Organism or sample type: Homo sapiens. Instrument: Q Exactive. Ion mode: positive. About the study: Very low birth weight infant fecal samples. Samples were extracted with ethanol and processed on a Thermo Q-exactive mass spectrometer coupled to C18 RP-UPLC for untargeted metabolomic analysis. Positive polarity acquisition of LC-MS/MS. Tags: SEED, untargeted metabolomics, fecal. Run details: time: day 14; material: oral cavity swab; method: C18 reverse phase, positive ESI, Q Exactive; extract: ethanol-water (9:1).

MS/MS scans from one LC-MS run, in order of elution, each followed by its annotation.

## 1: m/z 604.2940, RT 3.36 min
407.206 10 C22H31O7+
347.185 14 C20H27O5+
287.164 31 C18H23O3+
228.147 18
227.143 100 C16H19O+
209.133 16 C16H17+
185.132 17 C14H17+
183.117 12 C14H15+
169.101 36 C13H13+
157.101 11 C12H13+
147.080 11 C10H11O+
143.086 43 C11H11+
141.070 10 C11H9+
131.086 11 C10H11+
129.070 15 C10H9+
117.070 14 C9H9+
105.070 13 C8H9+
95.049 37 C6H7O+
ID: Ion C28H46NO13+, likely [M+NH4]+ of C28H42O13; structure open.

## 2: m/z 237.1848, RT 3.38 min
237.185 18 C15H25O2+ precursor
155.107 28 C9H15O2+ (C6H10 lost)
151.112 100 C10H15O+ (C5H10O lost)
145.101 27
133.101 40 C10H13+
127.112 80 C8H15O+
125.096 17 C8H13O+
123.117 14 C9H15+
109.101 22 C8H13+
109.065 25 C7H9O+
107.085 26 C8H11+
105.070 13 C8H9+
99.080 16 C6H11O+
95.086 16 C7H11+
93.070 16 C7H9+
81.070 28 C6H9+
71.049 46 C4H7O+
69.034 14 C4H5O+
ID: Ion formula C15H25O2+; adduct and structure open.

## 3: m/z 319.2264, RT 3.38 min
319.227 46 C20H31O3+ precursor
301.216 45 C20H29O2+ (H2O lost)
274.224 22
273.221 100 C19H29O+ (CH2O2 lost)
255.211 67 C19H27+ (CH2O2 + H2O lost)
199.148 18 C15H19+
193.122 20 C12H17O2+
151.112 26 C10H15O+
147.117 28 C11H15+
143.107 31 C8H15O2+
133.101 19 C10H13+
125.096 42 C8H13O+
123.117 39 C9H15+
109.101 42 C8H13+
107.085 29 C8H11+
95.085 20 C7H11+
81.070 15 C6H9+
69.070 15 C5H9+
ID: Ion C20H31O3+, likely [M+H]+ of C20H30O3; structure open. Class: Prenol lipids.
Ranked candidates: Isosteviol, CC12CCC3C(CCC4C(C)(C(=O)O)CCCC34C)(CC1=O)C2 as [M+H]+, p=12%; Steviol, C=C1CC23CCC4C(C)(C(=O)O)CCCC4(C)C2CCC1(O)C3 as [M+H]+, p=9%; C=C1CCC2C(C)(C(=O)O)CCCC2(C)C1CCC(=CCO)CO as [M+H-H2O]+, p=7%; CC(C)C1=CC2(O)CCC3C(C)(C)CCCC34C(=O)OC24CC1 as [M+H]+, p=5%; other, p=67%

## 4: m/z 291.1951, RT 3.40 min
291.195 100 C18H27O3+ precursor
273.185 49 C18H25O2+ (H2O lost)
245.189 29
175.112 24 C12H15O+
149.060 27
137.096 26 C9H13O+
117.070 22 C9H9+
109.101 23 C8H13+
107.086 25 C8H11+
99.080 49 C6H11O+
99.044 35
95.085 34 C7H11+
95.049 22 C6H7O+
93.070 21 C7H9+
85.065 41
81.070 36 C6H9+
71.086 38 C5H11+
57.070 34 C4H9+
ID: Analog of FA 18:3;O; mass difference -4.0313, -H4. Ion C18H27O3+, neutral C18H26O3. The link is tentative.

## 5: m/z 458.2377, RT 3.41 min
365.159 4 C19H25O7+ (C3H11NO2 lost)
307.117 4
261.133 3
194.089 2
193.086 16 C11H13O3+
173.081 17 C8H13O4+
164.079 3
163.075 27 C10H11O2+
159.065 6 C7H11O4+
150.063 9
149.060 100 C9H9O2+
127.075 3
117.091 13 C6H13O2+
115.039 6 C5H7O3+
105.033 17 C7H5O+
89.060 5 C4H9O2+
59.050 27 C3H7O+
57.034 2
ID: Ion C22H36NO9+, likely [M+NH4]+ of C22H32O9; structure open.

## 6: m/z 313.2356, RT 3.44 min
295.226 30 C18H31O3+ (H2O lost)
277.215 79 C18H29O2+ (2 H2O lost)
231.211 48 C17H27+ (CH6O4 lost)
149.060 46 C9H9O2+
141.127 33 C9H17O+
133.101 33 C10H13+
121.101 35 C9H13+
119.086 40 C9H11+
109.101 39 C8H13+
107.085 31 C8H11+
105.033 100 C7H5O+
95.085 61 C7H11+
93.070 79 C7H9+
81.070 69 C6H9+
71.086 39 C5H11+
69.070 33 C5H9+
67.055 37 C5H7+
57.070 36 C4H9+
ID: Ion formula C18H33O4+; adduct and structure open.

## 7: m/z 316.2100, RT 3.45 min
183.102 26 C10H15O3+
165.091 11 C10H13O2+
150.063 13
149.060 100 C9H9O2+
123.080 9 C8H11O+
121.101 6 C9H13+
119.086 6 C9H11+
109.101 7 C8H13+
107.085 4 C8H11+
105.033 17 C7H5O+
99.080 5 C6H11O+
99.044 5 C5H7O2+
95.085 12 C7H11+
93.070 6 C7H9+
83.086 5 C6H11+
81.070 9 C6H9+
71.086 6 C5H11+
69.070 5 C5H9+
ID: Ion C16H30NO5+, likely [M+NH4]+ of C16H26O5; structure open.

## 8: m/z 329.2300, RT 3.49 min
293.210 53 C18H29O3+ (2 H2O lost)
277.215 21
275.200 28 C18H27O2+ (3 H2O lost)
265.216 85 C17H29O2+ (CH2O2 + H2O lost)
247.206 20 C17H27O+ (CH6O4 lost)
125.096 26 C8H13O+
123.117 26 C9H15+
121.101 21 C9H13+
111.080 28 C7H11O+
109.101 42 C8H13+
107.085 23 C8H11+
99.080 22 C6H11O+
99.044 59 C5H7O2+
95.085 53 C7H11+
93.070 100 C7H9+
91.054 25 C7H7+
81.070 45 C6H9+
67.055 32 C5H7+
ID: Ion C18H33O5+, likely [M+H]+ of C18H32O5; structure open.

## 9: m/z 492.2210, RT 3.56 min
194.089 3
193.086 22 C11H13O3+
163.075 14 C10H11O2+
150.063 9
149.060 100 C9H9O2+
149.024 12 C8H5O3+
117.091 15 C6H13O2+
105.034 16 C7H5O+
89.060 4 C4H9O2+
59.050 30 C3H7O+
ID: Ion C25H34NO9+, likely [M+NH4]+ of C25H30O9; structure open.

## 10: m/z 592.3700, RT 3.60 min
539.320 11 C29H47O9+ (2 H2O + NH3 lost)
415.233 26 C21H35O8+
397.222 10
388.241 12
387.238 57 C20H35O7+
369.227 38 C20H33O6+
245.138 29 C12H21O5+
228.131 15
227.128 100 C12H19O4+
189.112 93 C9H17O4+
171.102 24 C9H15O3+
153.091 15 C9H13O2+
143.107 12 C8H15O2+
125.096 95 C8H13O+
107.086 19 C8H11+
97.101 64 C7H13+
83.086 18 C6H11+
55.055 14 C4H7+
ID: Ion C29H54NO11+, likely [M+NH4]+ of C29H50O11; structure open.

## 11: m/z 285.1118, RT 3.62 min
267.195 9
249.185 9
221.190 11
169.122 25
163.075 50 C10H11O2+
150.063 12
149.060 100 C9H9O2+
141.091 16
113.096 11
109.101 9
105.034 27 C7H5O+
99.080 12 C6H11O+
95.086 11 C7H11+
93.070 8 C7H9+
91.054 28 C7H7+
85.101 8
81.070 10 C6H9+
71.086 15 C5H11+
ID: Ion C17H17O4+, likely [M+H]+ of C17H16O4; structure open.
Ranked candidates for C17H16O4 [M+H]+: 2-(2-phenylacetyl)oxyethyl benzoate, O=C(Cc1ccccc1)OCCOC(=O)c1ccccc1, p=51%; other, p=49%

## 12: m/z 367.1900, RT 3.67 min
275.200 4
255.063 5 C8H16O7P+
237.052 11 C8H14O6P+
199.000 5 C4H8O7P+
185.117 4 C10H17O3+
181.993 4
180.990 100 C4H6O6P+
171.102 8 C9H15O3+
163.075 19 C10H11O2+
162.979 19 C4H4O5P+
152.995 19 C3H6O5P+
149.060 14 C9H9O2+
141.091 5 C8H13O2+
134.984 3
113.096 4 C7H13O+
113.060 5 C6H9O2+
105.034 6 C7H5O+
57.070 4
ID: Ion C16H32O7P+, likely [M+H]+ of C16H31O7P; structure open.

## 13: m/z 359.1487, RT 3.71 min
343.211 4
325.201 3
189.112 6 C9H17O4+
180.074 12
179.070 100 C10H11O3+
164.079 10
163.075 91 C10H11O2+
155.107 4
125.096 4 C8H13O+
122.032 6
121.028 75 C7H5O2+
109.101 5 C8H13+
107.049 3
106.037 4
105.034 55 C7H5O+
99.080 4
95.086 4
71.086 3
ID: Ion C20H23O6+, likely [M+H]+ of C20H22O6; structure open.

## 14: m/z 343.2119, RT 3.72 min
227.128 18 C12H19O4+
189.112 32 C9H17O4+
163.112 14 C11H15O+
163.075 100 C10H11O2+
155.107 30 C9H15O2+
137.096 26 C9H13O+
125.096 27 C8H13O+
121.101 18 C9H13+
109.101 47 C8H13+
107.085 14 C8H11+
105.034 64 C7H5O+
99.080 33 C6H11O+
97.101 18 C7H13+
95.086 55 C7H11+
93.070 18 C7H9+
81.070 21 C6H9+
71.086 30 C5H11+
67.055 20 C5H7+
ID: Tentative composition C18H31O6+.

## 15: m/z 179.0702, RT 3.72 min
179.070 38 C10H11O3+ precursor
122.032 8
121.028 100 C7H5O2+ (C3H6O lost)
120.053 3
119.049 29 C8H7O+ (C2H4O2 lost)
116.002 3
107.049 3
97.991 4
91.054 8 C7H7+ (C3H4O3 lost)
73.029 5 C3H5O2+
58.066 14
56.965 7
ID: Ion formula C10H11O3+; adduct and structure open.

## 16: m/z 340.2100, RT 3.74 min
323.185 9 C18H27O5+ (NH3 lost)
305.174 10 C18H25O4+ (H2O + NH3 lost)
298.273 4
287.165 4 C18H23O3+ (2 H2O + NH3 lost)
260.172 19
259.169 100 C17H23O2+ (CH7NO3 lost)
179.107 6 C11H15O2+
167.107 4 C10H15O2+
157.086 4
139.075 6 C8H11O2+
120.995 5
109.101 3
99.080 7 C6H11O+
95.085 8 C7H11+
93.070 5 C7H9+
81.070 5 C6H9+
71.086 7 C5H11+
67.055 3
ID: Ion C18H30NO5+, likely [M+NH4]+ of C18H26O5; structure open.

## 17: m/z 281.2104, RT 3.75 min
281.211 100 C17H29O3+ precursor
264.204 13
263.200 62 C17H27O2+ (H2O lost)
151.112 36 C10H15O+
137.096 15 C9H13O+
127.112 11
109.101 15 C8H13+
107.086 10 C8H11+
99.080 25 C6H11O+
95.086 14 C7H11+
95.049 9 C6H7O+
93.070 13 C7H9+
83.086 11 C6H11+
81.070 16 C6H9+
71.086 33 C5H11+
69.070 11 C5H9+
67.055 16 C5H7+
57.070 14 C4H9+
ID: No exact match. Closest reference: FA 18:3;O2 ([M+H-H2O]+ 293.2111), shifted by -12.0000 (-C). Ion formula C17H29O3+. The scaffold is a hypothesis.

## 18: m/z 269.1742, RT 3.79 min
269.173 17 C15H25O4+ precursor
196.142 15
195.138 100 C12H19O2+ (C3H6O2 lost)
195.101 16 C11H15O3+ (C4H10O lost)
193.159 9 C13H21O+ (C2H4O3 lost)
167.107 11 C10H15O2+
151.148 12 C11H19+
149.133 12 C11H17+
139.075 13 C8H11O2+
137.096 10 C9H13O+
135.080 15 C9H11O+
123.117 16 C9H15+
121.101 24 C9H13+
109.101 25 C8H13+
107.086 8 C8H11+
95.085 16 C7H11+
81.070 9 C6H9+
57.070 13 C4H9+
ID: Ion formula C15H25O4+; adduct and structure open.

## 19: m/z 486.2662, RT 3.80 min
289.163 4 C14H25O6+
231.122 3
173.081 23 C8H13O4+
164.079 9
163.075 100 C10H11O2+
127.076 3
119.085 3
117.091 10 C6H13O2+
115.039 6 C5H7O3+
109.101 3
107.085 2
105.033 21 C7H5O+
95.085 3
93.070 2
87.044 2
81.070 2
59.050 24 C3H7O+
ID: Ion C24H40NO9+, likely [M+NH4]+ of C24H36O9; structure open.

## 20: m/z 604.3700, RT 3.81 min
425.342 35 C29H45O2+
399.237 32 C21H35O7+
383.208 19 C20H31O7+
337.104 18
245.139 17 C12H21O5+
227.128 100 C12H19O4+
213.112 23 C11H17O4+
189.112 32 C9H17O4+
125.096 61 C8H13O+
123.117 15 C9H15+
109.101 20 C8H13+
107.086 16 C8H11+
97.101 32 C7H13+
95.086 18 C7H11+
83.086 23 C6H11+
81.070 22 C6H9+
59.050 17 C3H7O+
55.055 18 C4H7+
ID: Ion C30H54NO11+, likely [M+NH4]+ of C30H50O11; structure open.

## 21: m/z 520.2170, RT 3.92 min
337.128 4
293.101 3
193.086 15 C11H13O3+
150.063 9
149.060 100 C9H9O2+
105.033 11 C7H5O+
99.044 5 C5H7O2+
ID: Ion C26H34NO10+, likely [M+NH4]+ of C26H30O10; structure open.
Ranked candidates for C26H30O10 [M+NH4]+: O=C(CCC(=O)OCCOCCOC(=O)c1ccccc1)OCCOCCOC(=O)c1ccccc1 (in silico), p=23%; other, p=77%

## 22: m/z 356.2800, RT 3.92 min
356.280 100 C20H38NO4+ precursor
319.227 20
296.258 58 C18H34NO2+ (C2H4O2 lost)
279.229 14
261.221 17 C18H29O+ (C2H9NO3 lost)
183.138 19 C11H19O2+
170.154 19 C10H20NO+
142.159 32 C9H20N+
140.107 22 C8H14NO+
135.117 16 C10H15+
128.143 96 C8H18N+
121.101 19 C9H13+
109.101 20 C8H13+
95.086 30 C7H11+
93.070 15 C7H9+
81.070 28 C6H9+
69.070 19 C5H9+
67.055 16 C5H7+
ID: Ion C20H38NO4+, likely [M+H]+ of C20H37NO4; structure open.

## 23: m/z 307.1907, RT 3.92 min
307.191 26 C18H27O4+ precursor
289.179 15 C18H25O3+ (H2O lost)
219.138 11 C14H19O2+ (C4H8O2 lost)
209.117 17 C12H17O3+ (C6H10O lost)
192.110 9
191.107 62 C12H15O2+
179.107 7 C11H15O2+
173.096 9 C12H13O+
145.101 7 C11H13+
131.086 7 C10H11+
123.044 6 C7H7O2+
109.101 7 C8H13+
100.084 7
99.080 100 C6H11O+
97.065 6 C6H9O+
95.086 8 C7H11+
81.070 11 C6H9+
71.086 85 C5H11+
ID: Ion formula C18H27O4+; adduct and structure open.

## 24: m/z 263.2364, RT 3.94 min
263.237 100 C18H31O+ precursor
245.226 63 C18H29+ (H2O lost)
175.148 16 C13H19+ (C5H12O lost)
161.133 18 C12H17+
149.132 22 C11H17+
147.117 21 C11H15+
135.117 16 C10H15+
133.101 25 C10H13+
123.117 22 C9H15+
121.101 26 C9H13+
119.085 19 C9H11+
109.101 41 C8H13+
107.086 22 C8H11+
95.086 63 C7H11+
93.070 20 C7H9+
81.070 58 C6H9+
67.055 38 C5H7+
57.070 21 C4H9+
ID: Ion formula C18H31O+; adduct and structure open.

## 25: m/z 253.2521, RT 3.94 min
253.253 33 C17H33O+ precursor
217.195 26
141.127 28 C9H17O+
137.096 23
123.117 29 C9H15+
109.101 42 C8H13+
99.080 31 C6H11O+
97.101 33 C7H13+
95.086 83 C7H11+
87.044 56
85.101 31 C6H13+
83.086 40 C6H11+
81.070 71 C6H9+
71.086 100 C5H11+
69.070 39 C5H9+
67.055 30 C5H7+
57.070 71 C4H9+
55.055 20 C4H7+
ID: Ion formula C17H33O+; adduct and structure open.

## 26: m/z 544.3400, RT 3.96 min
544.333 20
184.073 100 C5H15NO4P+
149.060 46 C9H9O2+
133.101 21 C10H13+
125.096 26 C8H13O+
123.080 21 C8H11O+
109.101 23 C8H13+
107.086 31 C8H11+
105.034 29 C7H5O+
104.107 87 C5H14NO+
99.044 31 C5H7O2+
95.085 39 C7H11+
93.070 29 C7H9+
89.060 34
81.070 21 C6H9+
71.049 24 C4H7O+
59.050 30 C3H7O+
55.055 20 C4H7+
ID: LPC 20:4, C28H50NO7P, [M+H]+; lysophosphatidylcholine by its class-specific fragments.

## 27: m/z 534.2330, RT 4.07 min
351.144 2
307.117 3
194.089 2
193.086 18 C11H13O3+
150.063 9
149.060 100 C9H9O2+
113.060 4 C6H9O2+
105.033 12 C7H5O+
ID: Ion C27H36NO10+, likely [M+NH4]+ of C27H32O10; structure open.
Ranked candidates for C27H32O10 [M+NH4]+: O=C(CCCC(=O)OCCOCCOC(=O)c1ccccc1)OCCOCCOC(=O)c1ccccc1 (in silico), p=20%; other, p=80%

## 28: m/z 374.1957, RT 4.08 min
164.079 12
163.075 100 C10H11O2+
150.063 13
149.060 92 C9H9O2+
133.101 13 C10H13+
125.096 18 C8H13O+
121.101 18 C9H13+
109.101 25 C8H13+
107.086 19 C8H11+
105.034 59 C7H5O+
95.085 27 C7H11+
93.070 29 C7H9+
85.065 13 C5H9O+
83.086 13 C6H11+
81.070 28 C6H9+
71.086 13 C5H11+
67.055 14 C5H7+
57.070 18 C4H9+
ID: Ion C21H28NO5+, likely [M+NH4]+ of C21H24O5; structure open.

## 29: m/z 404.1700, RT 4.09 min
221.081 10 C12H13O4+
206.090 6
177.055 12 C10H9O3+
164.079 6
163.076 15 C10H11O2+
150.063 9
149.060 100 C9H9O2+
133.086 6 C6H13O3+
109.101 7 C8H13+
107.086 5 C8H11+
106.037 6
105.034 54 C7H5O+
97.101 5 C7H13+
95.086 7 C7H11+
89.060 15 C4H9O2+
81.070 7 C6H9+
71.086 9 C5H11+
57.070 7 C4H9+
ID: Ion C21H26NO7+, likely [M+NH4]+ of C21H22O7; structure open.
Ranked candidates for C21H22O7 [M+NH4]+: O=C(OCCOCCOCCOC(=O)c1ccccc1)C(=O)c1ccccc1, p=30%; CC(OC(=O)c1ccccc1)C(=O)OCCOCCOC(=O)c1ccccc1 (in silico), p=8%; other, p=62%
